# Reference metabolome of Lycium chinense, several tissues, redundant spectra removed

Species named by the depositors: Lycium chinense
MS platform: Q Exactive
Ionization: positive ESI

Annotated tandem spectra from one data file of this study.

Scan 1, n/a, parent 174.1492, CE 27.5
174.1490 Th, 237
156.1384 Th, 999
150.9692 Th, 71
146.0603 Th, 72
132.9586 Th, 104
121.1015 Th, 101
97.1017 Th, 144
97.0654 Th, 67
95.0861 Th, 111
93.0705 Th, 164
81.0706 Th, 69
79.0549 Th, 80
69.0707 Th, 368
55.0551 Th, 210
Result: Ion C9H20NO2+, likely [M+H]+ of C9H19NO2; structure open.
Ranked candidates for C9H19NO2 [M+H]+: 9-aminononanoic acid, NCCCCCCCCC(=O)O: 49% | something else: 51%
Annotated peaks: 55.0551 C4H7+ loss of C5H13NO2 | 69.0707 C5H9+ loss of C4H11NO2 | 79.0549 C6H7+ loss of C3H13NO2 | 81.0706 C6H9+ loss of C3H11NO2 | 93.0705 C7H9+ loss of C2H11NO2 | 95.0861 C7H11+ loss of C2H9NO2 | 97.0654 C6H9O+ loss of C3H11NO | 97.1017 C7H13+ loss of C2H7NO2 | 121.1015 C9H13+ loss of 2 H2O + NH3 | 156.1384 C9H18NO+ loss of H2O | 174.1490 precursor

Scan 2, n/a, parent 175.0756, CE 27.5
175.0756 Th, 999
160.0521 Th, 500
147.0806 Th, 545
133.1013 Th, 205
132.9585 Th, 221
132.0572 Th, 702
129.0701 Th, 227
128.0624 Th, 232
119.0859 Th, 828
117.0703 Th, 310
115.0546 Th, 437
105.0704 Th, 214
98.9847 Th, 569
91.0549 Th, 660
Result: Precursor ion composition C11H11O2+; no structure assigned.
Annotated peaks: 91.0549 C7H7+ loss of C4H4O2 | 105.0704 C8H9+ loss of C3H2O2 | 115.0546 C9H7+ loss of C2H4O2 | 117.0703 C9H9+ loss of C2H2O2 | 119.0859 C9H11+ loss of C2O2 | 128.0624 C10H8+• | 129.0701 C10H9+ loss of CH2O2 | 132.0572 C9H8O+• | 147.0806 C10H11O+ loss of CO | 160.0521 C10H8O2+• | 175.0756 precursor

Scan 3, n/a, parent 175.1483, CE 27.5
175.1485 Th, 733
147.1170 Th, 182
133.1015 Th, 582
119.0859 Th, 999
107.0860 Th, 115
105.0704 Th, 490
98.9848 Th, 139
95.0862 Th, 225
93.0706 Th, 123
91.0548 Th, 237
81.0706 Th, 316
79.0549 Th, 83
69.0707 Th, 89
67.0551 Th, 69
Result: Ion formula C13H19+; adduct and structure open.
Ranked candidates for C13H20O [M+H-H2O]+: 2,5,5-trimethyl-1,3,6,7-tetrahydronaphthalen-2-ol, CC1(O)CC=C2C(=CCCC2(C)C)C1: 12% | CC1=CC2=CC(O)CC(C)(C)C2CC1 (in silico): 3% | something else: 85%
Annotated peaks: 67.0551 C5H7+ loss of C8H12 | 69.0707 C5H9+ loss of C8H10 | 79.0549 C6H7+ loss of C7H12 | 81.0706 C6H9+ loss of C7H10 | 91.0548 C7H7+ loss of C6H12 | 93.0706 C7H9+ loss of C6H10 | 95.0862 C7H11+ loss of C6H8 | 105.0704 C8H9+ loss of C5H10 | 107.0860 C8H11+ loss of C5H8 | 119.0859 C9H11+ loss of C4H8 | 133.1015 C10H13+ loss of C3H6 | 147.1170 C11H15+ loss of C2H4 | 175.1485 precursor

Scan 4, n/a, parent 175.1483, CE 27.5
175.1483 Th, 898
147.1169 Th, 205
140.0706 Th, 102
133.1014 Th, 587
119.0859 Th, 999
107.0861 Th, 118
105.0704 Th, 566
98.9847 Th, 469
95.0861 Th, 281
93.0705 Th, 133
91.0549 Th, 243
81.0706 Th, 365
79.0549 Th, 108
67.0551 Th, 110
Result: Ion formula C13H19+; adduct and structure open.
Ranked candidates for C13H20O [M+H-H2O]+: 2,5,5-trimethyl-1,3,6,7-tetrahydronaphthalen-2-ol, CC1(O)CC=C2C(=CCCC2(C)C)C1: 12% | CC1=CC2=CC(O)CC(C)(C)C2CC1 (in silico): 3% | something else: 85%
Annotated peaks: 67.0551 C5H7+ loss of C8H12 | 79.0549 C6H7+ loss of C7H12 | 81.0706 C6H9+ loss of C7H10 | 91.0549 C7H7+ loss of C6H12 | 93.0705 C7H9+ loss of C6H10 | 95.0861 C7H11+ loss of C6H8 | 105.0704 C8H9+ loss of C5H10 | 107.0861 C8H11+ loss of C5H8 | 119.0859 C9H11+ loss of C4H8 | 133.1014 C10H13+ loss of C3H6 | 147.1169 C11H15+ loss of C2H4 | 175.1483 precursor

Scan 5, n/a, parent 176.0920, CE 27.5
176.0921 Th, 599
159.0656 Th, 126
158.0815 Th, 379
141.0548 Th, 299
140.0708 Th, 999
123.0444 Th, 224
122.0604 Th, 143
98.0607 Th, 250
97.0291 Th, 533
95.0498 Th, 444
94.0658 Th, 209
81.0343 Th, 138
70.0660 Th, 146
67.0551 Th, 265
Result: Ion C7H14NO4+, likely [M+H]+ of C7H13NO4; structure open.
Ranked candidates for C7H13NO4 [M+H]+: Calistegin B2, OC1C2CCC(O)(N2)C(O)C1O: 7% | 3,5-dihydroxy-7-iminoheptanoic acid, N=CCC(O)CC(O)CC(=O)O: 6% | something else: 87%
Annotated peaks: 67.0551 C5H7+ loss of C2H7NO4 | 70.0660 C4H8N+ loss of C3H6O4 | 81.0343 C5H5O+ loss of C2H9NO3 | 94.0658 C6H8N+ loss of CH6O4 | 95.0498 C6H7O+ loss of CH7NO3 | 97.0291 C5H5O2+ loss of C2H9NO2 | 98.0607 C5H8NO+ loss of C2H6O3 | 122.0604 C7H8NO+ loss of 3 H2O | 123.0444 C7H7O2+ loss of 2 H2O + NH3 | 140.0708 C7H10NO2+ loss of 2 H2O | 141.0548 C7H9O3+ loss of H2O + NH3 | 158.0815 C7H12NO3+ loss of H2O | 159.0656 C7H11O4+ loss of NH3 | 176.0921 precursor

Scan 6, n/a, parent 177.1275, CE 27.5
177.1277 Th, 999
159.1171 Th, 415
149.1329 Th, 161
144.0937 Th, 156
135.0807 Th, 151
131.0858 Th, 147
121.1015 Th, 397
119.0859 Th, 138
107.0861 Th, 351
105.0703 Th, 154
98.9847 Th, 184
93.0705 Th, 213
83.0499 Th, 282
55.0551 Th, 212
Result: Ion formula C12H17O+; adduct and structure open.
Annotated peaks: 55.0551 C4H7+ loss of C8H10O | 83.0499 C5H7O+ loss of C7H10 | 93.0705 C7H9+ loss of C5H8O | 105.0703 C8H9+ loss of C4H8O | 107.0861 C8H11+ loss of C4H6O | 119.0859 C9H11+ loss of C3H6O | 121.1015 C9H13+ loss of C3H4O | 131.0858 C10H11+ loss of C2H6O | 135.0807 C9H11O+ loss of C3H6 | 144.0937 C11H12+• | 149.1329 C11H17+ loss of CO | 159.1171 C12H15+ loss of H2O | 177.1277 precursor

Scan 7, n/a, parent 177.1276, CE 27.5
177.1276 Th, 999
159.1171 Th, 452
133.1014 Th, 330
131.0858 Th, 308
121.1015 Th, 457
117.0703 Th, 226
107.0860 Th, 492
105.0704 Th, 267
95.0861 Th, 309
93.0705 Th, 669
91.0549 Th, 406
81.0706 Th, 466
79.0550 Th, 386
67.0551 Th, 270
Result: Ion formula C12H17O+; adduct and structure open.
Annotated peaks: 67.0551 C5H7+ loss of C7H10O | 79.0550 C6H7+ loss of C6H10O | 81.0706 C6H9+ loss of C6H8O | 91.0549 C7H7+ loss of C5H10O | 93.0705 C7H9+ loss of C5H8O | 95.0861 C7H11+ loss of C5H6O | 105.0704 C8H9+ loss of C4H8O | 107.0860 C8H11+ loss of C4H6O | 117.0703 C9H9+ loss of C3H8O | 121.1015 C9H13+ loss of C3H4O | 131.0858 C10H11+ loss of C2H6O | 133.1014 C10H13+ loss of C2H4O | 159.1171 C12H15+ loss of H2O | 177.1276 precursor

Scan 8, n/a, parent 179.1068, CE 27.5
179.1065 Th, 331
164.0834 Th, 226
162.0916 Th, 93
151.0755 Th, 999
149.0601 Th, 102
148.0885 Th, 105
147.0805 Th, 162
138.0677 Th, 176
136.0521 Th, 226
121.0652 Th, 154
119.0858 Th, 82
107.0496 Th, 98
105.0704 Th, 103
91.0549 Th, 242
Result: Ion C11H15O2+, likely [M+H]+ of C11H14O2; structure open.
Ranked candidates for C11H14O2 [M+H]+: Methyl isoeugenol, CC=Cc1ccc(OC)c(OC)c1: 46% | something else: 54%
Annotated peaks: 91.0549 C7H7+ loss of C4H8O2 | 105.0704 C8H9+ loss of C3H6O2 | 107.0496 C7H7O+ loss of C4H8O | 119.0858 C9H11+ loss of C2H4O2 | 121.0652 C8H9O+ loss of C3H6O | 136.0521 C8H8O2+• | 138.0677 C8H10O2+• | 147.0805 C10H11O+ loss of CH4O | 148.0885 C10H12O+• | 149.0601 C9H9O2+ loss of C2H6 | 151.0755 C9H11O2+ loss of C2H4 | 164.0834 C10H12O2+• | 179.1065 precursor

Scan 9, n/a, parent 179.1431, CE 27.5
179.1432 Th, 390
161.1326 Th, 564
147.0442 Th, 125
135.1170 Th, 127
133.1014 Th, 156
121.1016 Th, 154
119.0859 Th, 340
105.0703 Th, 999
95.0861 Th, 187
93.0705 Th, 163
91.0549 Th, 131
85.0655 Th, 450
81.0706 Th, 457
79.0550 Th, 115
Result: Ion C12H19O+, likely [M+H]+ of C12H18O; structure open.
Annotated peaks: 79.0550 C6H7+ loss of C6H12O | 81.0706 C6H9+ loss of C6H10O | 85.0655 C5H9O+ loss of C7H10 | 91.0549 C7H7+ loss of C5H12O | 93.0705 C7H9+ loss of C5H10O | 95.0861 C7H11+ loss of C5H8O | 105.0703 C8H9+ loss of C4H10O | 119.0859 C9H11+ loss of C3H8O | 121.1016 C9H13+ loss of C3H6O | 133.1014 C10H13+ loss of C2H6O | 135.1170 C10H15+ loss of C2H4O | 161.1326 C12H17+ loss of H2O | 179.1432 precursor

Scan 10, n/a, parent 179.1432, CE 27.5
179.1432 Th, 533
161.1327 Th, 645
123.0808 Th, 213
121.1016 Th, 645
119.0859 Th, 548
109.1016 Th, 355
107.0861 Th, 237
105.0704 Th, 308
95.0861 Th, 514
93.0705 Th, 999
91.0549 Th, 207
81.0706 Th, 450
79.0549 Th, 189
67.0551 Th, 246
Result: Ion formula C12H19O+; adduct and structure open.
Annotated peaks: 67.0551 C5H7+ loss of C7H12O | 79.0549 C6H7+ loss of C6H12O | 81.0706 C6H9+ loss of C6H10O | 91.0549 C7H7+ loss of C5H12O | 93.0705 C7H9+ loss of C5H10O | 95.0861 C7H11+ loss of C5H8O | 105.0704 C8H9+ loss of C4H10O | 107.0861 C8H11+ loss of C4H8O | 109.1016 C8H13+ loss of C4H6O | 119.0859 C9H11+ loss of C3H8O | 121.1016 C9H13+ loss of C3H6O | 123.0808 C8H11O+ loss of C4H8 | 161.1327 C12H17+ loss of H2O | 179.1432 precursor

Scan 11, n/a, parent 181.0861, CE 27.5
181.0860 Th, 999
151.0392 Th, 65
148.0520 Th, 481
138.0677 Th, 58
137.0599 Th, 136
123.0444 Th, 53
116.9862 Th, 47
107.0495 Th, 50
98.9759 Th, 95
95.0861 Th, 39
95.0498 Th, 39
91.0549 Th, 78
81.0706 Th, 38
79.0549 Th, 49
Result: Ion formula C10H13O3+; adduct and structure open.
Annotated peaks: 79.0549 C6H7+ loss of C4H6O3 | 81.0706 C6H9+ loss of C4H4O3 | 91.0549 C7H7+ loss of C3H6O3 | 95.0498 C6H7O+ loss of C4H6O2 | 95.0861 C7H11+ loss of C3H2O3 | 107.0495 C7H7O+ loss of C3H6O2 | 123.0444 C7H7O2+ loss of C3H6O | 137.0599 C8H9O2+ loss of C2H4O | 138.0677 C8H10O2+• | 148.0520 C9H8O2+• | 151.0392 C8H7O3+ loss of C2H6 | 181.0860 precursor

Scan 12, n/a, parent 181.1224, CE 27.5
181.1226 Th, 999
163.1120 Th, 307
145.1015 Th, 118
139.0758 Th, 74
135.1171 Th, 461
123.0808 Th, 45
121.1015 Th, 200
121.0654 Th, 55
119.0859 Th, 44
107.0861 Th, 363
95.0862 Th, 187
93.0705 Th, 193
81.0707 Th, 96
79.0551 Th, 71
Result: Level 2: Dihydroactinidiolide | C11H16O2 | [M+H]+ | CC1(C)CCCC2(C)OC(=O)C=C12 A positional isomer or stereoisomer could give the same spectrum.
Annotated peaks: 79.0551 C6H7+ loss of C5H10O2 | 81.0707 C6H9+ loss of C5H8O2 | 93.0705 C7H9+ loss of C4H8O2 | 95.0862 C7H11+ loss of C4H6O2 | 107.0861 C8H11+ loss of C3H6O2 | 119.0859 C9H11+ loss of C2H6O2 | 121.0654 C8H9O+ loss of C3H8O | 121.1015 C9H13+ loss of C2H4O2 | 123.0808 C8H11O+ loss of C3H6O | 135.1171 C10H15+ loss of CH2O2 | 139.0758 C8H11O2+ loss of C3H6 | 145.1015 C11H13+ loss of 2 H2O | 163.1120 C11H15O+ loss of H2O | 181.1226 precursor

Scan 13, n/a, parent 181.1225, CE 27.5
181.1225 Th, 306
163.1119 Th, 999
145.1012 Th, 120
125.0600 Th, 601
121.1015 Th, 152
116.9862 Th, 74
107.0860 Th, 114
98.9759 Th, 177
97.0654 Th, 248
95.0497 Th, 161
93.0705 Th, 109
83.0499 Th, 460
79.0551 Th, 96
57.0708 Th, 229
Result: Ion C11H17O2+, likely [M+H]+ of C11H16O2; structure open.
Annotated peaks: 57.0708 C4H9+ loss of C7H8O2 | 79.0551 C6H7+ loss of C5H10O2 | 83.0499 C5H7O+ loss of C6H10O | 93.0705 C7H9+ loss of C4H8O2 | 95.0497 C6H7O+ loss of C5H10O | 97.0654 C6H9O+ loss of C5H8O | 107.0860 C8H11+ loss of C3H6O2 | 121.1015 C9H13+ loss of C2H4O2 | 125.0600 C7H9O2+ loss of C4H8 | 145.1012 C11H13+ loss of 2 H2O | 163.1119 C11H15O+ loss of H2O | 181.1225 precursor

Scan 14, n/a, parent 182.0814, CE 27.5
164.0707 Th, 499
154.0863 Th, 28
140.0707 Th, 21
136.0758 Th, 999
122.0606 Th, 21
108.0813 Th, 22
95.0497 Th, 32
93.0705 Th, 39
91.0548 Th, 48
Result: Ion C9H12NO3+, likely [M+H]+ of C9H11NO3; structure open.
Ranked candidates for C9H11NO3 [M+H]+: Tyrosine, NC(Cc1ccc(O)cc1)C(=O)O: 13% | something else: 87%
Annotated peaks: 91.0548 C7H7+ loss of C2H5NO3 | 136.0758 C8H10NO+ loss of CH2O2 | 164.0707 C9H10NO2+ loss of H2O

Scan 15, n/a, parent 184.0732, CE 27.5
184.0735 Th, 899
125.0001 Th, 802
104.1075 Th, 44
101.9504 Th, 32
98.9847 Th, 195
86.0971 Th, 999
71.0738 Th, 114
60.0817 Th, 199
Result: [M]+ of Phosphocholine (C5H15NO4P); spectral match. C[N+](C)(C)CCOP(=O)(O)O. Compound class: Organic nitrogen compounds > Organonitrogen compounds.
Annotated peaks: 60.0817 C3H10N+ protonated trimethylamine | 86.0971 C5H12N+ loss of H3PO4 | 98.9847 H4O4P+ loss of C5H11N | 104.1075 C5H14NO+ choline | 125.0001 C2H6O4P+ loss of C3H9N | 184.0735 precursor

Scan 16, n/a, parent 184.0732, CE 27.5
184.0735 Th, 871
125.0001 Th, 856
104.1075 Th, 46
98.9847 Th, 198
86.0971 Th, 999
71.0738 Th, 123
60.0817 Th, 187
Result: C5H15NO4P, seen as [M]+. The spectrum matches Phosphocholine, O(CC[N+](C)(C)C)P(=O)(O)O (MSI level 2). Belongs to Organic nitrogen compounds > Organonitrogen compounds.
Annotated peaks: 60.0817 C3H10N+ protonated trimethylamine | 86.0971 C5H12N+ loss of H3PO4 | 98.9847 H4O4P+ loss of C5H11N | 104.1075 C5H14NO+ choline | 125.0001 C2H6O4P+ loss of C3H9N | 184.0735 precursor

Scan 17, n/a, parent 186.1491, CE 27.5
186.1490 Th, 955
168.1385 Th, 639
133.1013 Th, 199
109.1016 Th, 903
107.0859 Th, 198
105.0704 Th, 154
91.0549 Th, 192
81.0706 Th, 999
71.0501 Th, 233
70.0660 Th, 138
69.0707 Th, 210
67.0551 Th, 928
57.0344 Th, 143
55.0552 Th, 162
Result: Ion C10H20NO2+, likely [M+H]+ of C10H19NO2; structure open.
Annotated peaks: 55.0552 C4H7+ loss of C6H13NO2 | 57.0344 C3H5O+ loss of C7H15NO | 67.0551 C5H7+ loss of C5H13NO2 | 69.0707 C5H9+ loss of C5H11NO2 | 70.0660 C4H8N+ loss of C6H12O2 | 71.0501 C4H7O+ loss of C6H13NO | 81.0706 C6H9+ loss of C4H11NO2 | 91.0549 C7H7+ loss of C3H13NO2 | 105.0704 C8H9+ loss of C2H11NO2 | 107.0859 C8H11+ loss of C2H9NO2 | 109.1016 C8H13+ loss of C2H7NO2 | 133.1013 C10H13+ loss of 2 H2O + NH3 | 168.1385 C10H18NO+ loss of H2O | 186.1490 precursor

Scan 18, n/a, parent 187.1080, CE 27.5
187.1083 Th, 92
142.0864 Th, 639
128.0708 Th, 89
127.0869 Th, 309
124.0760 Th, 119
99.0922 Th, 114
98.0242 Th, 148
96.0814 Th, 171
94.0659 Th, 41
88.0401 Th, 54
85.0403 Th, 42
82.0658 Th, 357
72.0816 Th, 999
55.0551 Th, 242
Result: Ion formula C8H15N2O3+; adduct and structure open. Likely class: Carboxylic acids and derivatives.
Ranked candidates for C8H14N2O3 [M+H]+: 2-(5,5-dimethyl-3-oxopiperazin-2-yl)acetic acid, CC1(C)CNC(CC(=O)O)C(=O)N1: 15% | something else: 85%
Annotated peaks: 55.0551 C4H7+ loss of C4H8N2O3 | 72.0816 C4H10N+ loss of C4H5NO3 | 82.0658 C5H8N+ loss of C3H7NO3 | 85.0403 C3H5N2O+ loss of C5H10O2 | 88.0401 C3H6NO2+ loss of C5H9NO | 94.0659 C6H8N+ loss of C2H7NO3 | 96.0814 C6H10N+ loss of C2H5NO3 | 98.0242 C4H4NO2+ loss of C4H11NO | 99.0922 C5H11N2+ loss of C3H4O3 | 124.0760 C7H10NO+ loss of CH5NO2 | 127.0869 C6H11N2O+ loss of C2H4O2 | 128.0708 C6H10NO2+ loss of C2H5NO | 142.0864 C7H12NO2+ loss of CH3NO | 187.1083 precursor

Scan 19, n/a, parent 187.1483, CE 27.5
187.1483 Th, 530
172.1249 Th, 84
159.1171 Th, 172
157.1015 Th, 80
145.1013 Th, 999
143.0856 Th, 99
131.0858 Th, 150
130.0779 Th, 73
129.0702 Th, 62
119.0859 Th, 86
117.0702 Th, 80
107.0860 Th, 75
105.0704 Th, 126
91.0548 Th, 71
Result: Ion formula C14H19+; adduct and structure open.
Annotated peaks: 91.0548 C7H7+ loss of C7H12 | 105.0704 C8H9+ loss of C6H10 | 107.0860 C8H11+ loss of C6H8 | 117.0702 C9H9+ loss of C5H10 | 119.0859 C9H11+ loss of C5H8 | 129.0702 C10H9+ loss of C4H10 | 131.0858 C10H11+ loss of C4H8 | 143.0856 C11H11+ loss of C3H8 | 145.1013 C11H13+ loss of C3H6 | 157.1015 C12H13+ loss of C2H6 | 159.1171 C12H15+ loss of C2H4 | 187.1483 precursor

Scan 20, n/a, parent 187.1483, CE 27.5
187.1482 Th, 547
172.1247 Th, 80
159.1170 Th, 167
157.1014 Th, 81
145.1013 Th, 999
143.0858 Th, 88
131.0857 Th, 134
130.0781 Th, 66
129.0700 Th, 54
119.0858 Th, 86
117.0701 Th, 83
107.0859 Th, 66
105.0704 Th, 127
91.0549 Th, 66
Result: Ion formula C14H19+; adduct and structure open.
Annotated peaks: 91.0549 C7H7+ loss of C7H12 | 105.0704 C8H9+ loss of C6H10 | 107.0859 C8H11+ loss of C6H8 | 117.0701 C9H9+ loss of C5H10 | 119.0858 C9H11+ loss of C5H8 | 129.0700 C10H9+ loss of C4H10 | 131.0857 C10H11+ loss of C4H8 | 143.0858 C11H11+ loss of C3H8 | 145.1013 C11H13+ loss of C3H6 | 157.1014 C12H13+ loss of C2H6 | 159.1170 C12H15+ loss of C2H4 | 187.1482 precursor

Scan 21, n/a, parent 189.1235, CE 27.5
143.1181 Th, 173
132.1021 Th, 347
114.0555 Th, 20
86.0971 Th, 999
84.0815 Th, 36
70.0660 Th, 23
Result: Ion C8H17N2O3+, likely [M+H]+ of C8H16N2O3; structure open. Likely class: Carboxylic acids and derivatives.
Ranked candidates for C8H16N2O3 [M+H]+: Gly-Ile, CCC(C)C(NC(=O)CN)C(=O)O: 16% | Gly-Leu, CC(C)CC(NC(=O)CN)C(=O)O: 12% | something else: 72%
Annotated peaks: 86.0971 C5H12N+ loss of C3H5NO3 | 132.1021 C6H14NO2+ loss of C2H3NO | 143.1181 C7H15N2O+ loss of CH2O2

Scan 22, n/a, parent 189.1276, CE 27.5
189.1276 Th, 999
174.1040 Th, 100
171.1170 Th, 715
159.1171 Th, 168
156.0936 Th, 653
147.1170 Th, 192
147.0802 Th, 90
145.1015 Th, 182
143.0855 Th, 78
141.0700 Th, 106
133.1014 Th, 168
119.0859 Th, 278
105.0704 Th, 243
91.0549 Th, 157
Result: Ion formula C13H17O+; adduct and structure open.
Annotated peaks: 91.0549 C7H7+ loss of C6H10O | 105.0704 C8H9+ loss of C5H8O | 119.0859 C9H11+ loss of C4H6O | 133.1014 C10H13+ loss of C3H4O | 141.0700 C11H9+ loss of C2H8O | 143.0855 C11H11+ loss of C2H6O | 145.1015 C11H13+ loss of C2H4O | 147.0802 C10H11O+ loss of C3H6 | 147.1170 C11H15+ loss of C2H2O | 156.0936 C12H12+• | 159.1171 C12H15+ loss of CH2O | 171.1170 C13H15+ loss of H2O | 174.1040 C12H14O+• | 189.1276 precursor

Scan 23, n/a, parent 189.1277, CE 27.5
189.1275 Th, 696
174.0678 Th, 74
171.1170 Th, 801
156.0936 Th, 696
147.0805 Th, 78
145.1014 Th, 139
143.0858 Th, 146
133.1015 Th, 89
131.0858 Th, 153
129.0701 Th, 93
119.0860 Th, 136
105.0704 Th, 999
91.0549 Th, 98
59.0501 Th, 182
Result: Ion formula C13H17O+; adduct and structure open.
Annotated peaks: 59.0501 C3H7O+ loss of C10H10 | 91.0549 C7H7+ loss of C6H10O | 105.0704 C8H9+ loss of C5H8O | 119.0860 C9H11+ loss of C4H6O | 129.0701 C10H9+ loss of C3H8O | 131.0858 C10H11+ loss of C3H6O | 133.1015 C10H13+ loss of C3H4O | 143.0858 C11H11+ loss of C2H6O | 145.1014 C11H13+ loss of C2H4O | 147.0805 C10H11O+ loss of C3H6 | 156.0936 C12H12+• | 171.1170 C13H15+ loss of H2O | 189.1275 precursor

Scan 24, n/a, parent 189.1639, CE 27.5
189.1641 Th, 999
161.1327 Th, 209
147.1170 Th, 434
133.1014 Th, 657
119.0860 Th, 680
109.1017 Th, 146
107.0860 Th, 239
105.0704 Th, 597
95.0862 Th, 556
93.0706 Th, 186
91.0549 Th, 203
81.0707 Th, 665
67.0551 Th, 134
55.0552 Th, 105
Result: Ion formula C14H21+; adduct and structure open.
Annotated peaks: 55.0552 C4H7+ loss of C10H14 | 67.0551 C5H7+ loss of C9H14 | 81.0707 C6H9+ loss of C8H12 | 91.0549 C7H7+ loss of C7H14 | 93.0706 C7H9+ loss of C7H12 | 95.0862 C7H11+ loss of C7H10 | 105.0704 C8H9+ loss of C6H12 | 107.0860 C8H11+ loss of C6H10 | 109.1017 C8H13+ loss of C6H8 | 119.0860 C9H11+ loss of C5H10 | 133.1014 C10H13+ loss of C4H8 | 147.1170 C11H15+ loss of C3H6 | 161.1327 C12H17+ loss of C2H4 | 189.1641 precursor

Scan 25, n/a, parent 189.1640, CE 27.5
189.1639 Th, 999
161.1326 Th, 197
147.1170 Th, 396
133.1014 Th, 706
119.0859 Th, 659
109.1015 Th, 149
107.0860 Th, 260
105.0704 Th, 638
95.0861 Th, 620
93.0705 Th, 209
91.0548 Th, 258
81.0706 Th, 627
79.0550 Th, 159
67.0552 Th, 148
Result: Ion formula C14H21+; adduct and structure open.
Annotated peaks: 67.0552 C5H7+ loss of C9H14 | 79.0550 C6H7+ loss of C8H14 | 81.0706 C6H9+ loss of C8H12 | 91.0548 C7H7+ loss of C7H14 | 93.0705 C7H9+ loss of C7H12 | 95.0861 C7H11+ loss of C7H10 | 105.0704 C8H9+ loss of C6H12 | 107.0860 C8H11+ loss of C6H10 | 109.1015 C8H13+ loss of C6H8 | 119.0859 C9H11+ loss of C5H10 | 133.1014 C10H13+ loss of C4H8 | 147.1170 C11H15+ loss of C3H6 | 161.1326 C12H17+ loss of C2H4 | 189.1639 precursor

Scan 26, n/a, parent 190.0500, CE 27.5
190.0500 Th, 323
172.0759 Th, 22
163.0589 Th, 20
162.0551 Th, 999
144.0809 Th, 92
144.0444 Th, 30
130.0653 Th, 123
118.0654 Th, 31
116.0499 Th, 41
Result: Ion C10H8NO3+, likely [M+H]+ of C10H7NO3; structure open.
Ranked candidates for C10H7NO3 [M+H]+: Kynurenic acid, O=C(O)c1cc(=O)c2ccccc2[nH]1: 34% | 8-hydroxy-2-quinolinecarboxylic acid, O=C(O)c1ccc2cccc(O)c2n1: 9% | 1-oxo-1,2-dihydroisoquinoline-3-carboxylic acid, O=C(O)c1cc2ccccc2c(O)n1: 4% | something else: 53%
Annotated peaks: 116.0499 C8H6N+ loss of C2H2O3 | 162.0551 C9H8NO2+ loss of CO | 190.0500 precursor

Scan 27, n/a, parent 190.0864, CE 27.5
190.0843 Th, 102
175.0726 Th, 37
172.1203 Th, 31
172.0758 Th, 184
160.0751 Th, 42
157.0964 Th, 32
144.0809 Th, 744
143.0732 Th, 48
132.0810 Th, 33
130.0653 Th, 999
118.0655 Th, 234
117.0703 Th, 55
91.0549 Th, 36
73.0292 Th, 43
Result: Level 3: related to the [M+H]+ ion of Indolelactic acid, O=C(O)C(O)Cc1c[nH]c2ccccc12, with -O (-15.9949 Da). Ion C11H12NO2+, neutral C11H11NO2. Treat the relationship as a lead only.
Annotated peaks: 91.0549 C7H7+ loss of C4H5NO2 | 117.0703 C9H9+ loss of C2H3NO2 | 118.0655 C8H8N+ loss of C3H4O2 | 130.0653 C9H8N+ loss of C2H4O2 | 132.0810 C9H10N+ loss of C2H2O2 | 144.0809 C10H10N+ loss of CH2O2 | 172.0758 C11H10NO+ loss of H2O

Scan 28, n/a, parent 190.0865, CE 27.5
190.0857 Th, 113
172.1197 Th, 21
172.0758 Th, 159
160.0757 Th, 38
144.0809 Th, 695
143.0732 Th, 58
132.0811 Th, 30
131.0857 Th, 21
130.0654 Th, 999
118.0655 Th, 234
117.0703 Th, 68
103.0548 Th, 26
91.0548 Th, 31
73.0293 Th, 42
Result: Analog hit: Indolelactic acid | O=C(O)C(O)Cc1c[nH]c2ccccc12 | [M+H]+ | delta -15.9949 | -O. Ion C11H12NO2+, neutral C11H11NO2. The formula is firmer than the structure.
Annotated peaks: 91.0548 C7H7+ loss of C4H5NO2 | 103.0548 C8H7+ loss of C3H5NO2 | 117.0703 C9H9+ loss of C2H3NO2 | 118.0655 C8H8N+ loss of C3H4O2 | 130.0654 C9H8N+ loss of C2H4O2 | 132.0811 C9H10N+ loss of C2H2O2 | 144.0809 C10H10N+ loss of CH2O2 | 160.0757 C10H10NO+ loss of CH2O | 172.0758 C11H10NO+ loss of H2O | 190.0857 precursor

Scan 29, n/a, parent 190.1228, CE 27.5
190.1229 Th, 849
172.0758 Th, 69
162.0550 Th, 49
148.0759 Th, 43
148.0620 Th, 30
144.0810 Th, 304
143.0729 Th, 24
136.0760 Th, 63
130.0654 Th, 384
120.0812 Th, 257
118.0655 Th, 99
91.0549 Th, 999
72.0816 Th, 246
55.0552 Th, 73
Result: Ion formula C12H16NO+; adduct and structure open.
Annotated peaks: 55.0552 C4H7+ loss of C8H9NO | 72.0816 C4H10N+ loss of C8H6O | 91.0549 C7H7+ loss of C5H9NO | 118.0655 C8H8N+ loss of C4H8O | 120.0812 C8H10N+ loss of C4H6O | 130.0654 C9H8N+ loss of C3H8O | 136.0760 C8H10NO+ loss of C4H6 | 144.0810 C10H10N+ loss of C2H6O | 148.0759 C9H10NO+ loss of C3H6 | 190.1229 precursor

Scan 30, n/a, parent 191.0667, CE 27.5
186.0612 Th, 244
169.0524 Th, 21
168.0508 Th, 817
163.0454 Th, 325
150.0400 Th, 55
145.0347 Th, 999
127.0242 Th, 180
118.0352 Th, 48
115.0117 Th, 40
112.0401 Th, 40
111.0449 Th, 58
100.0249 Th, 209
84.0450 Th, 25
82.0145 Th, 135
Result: Unassigned.
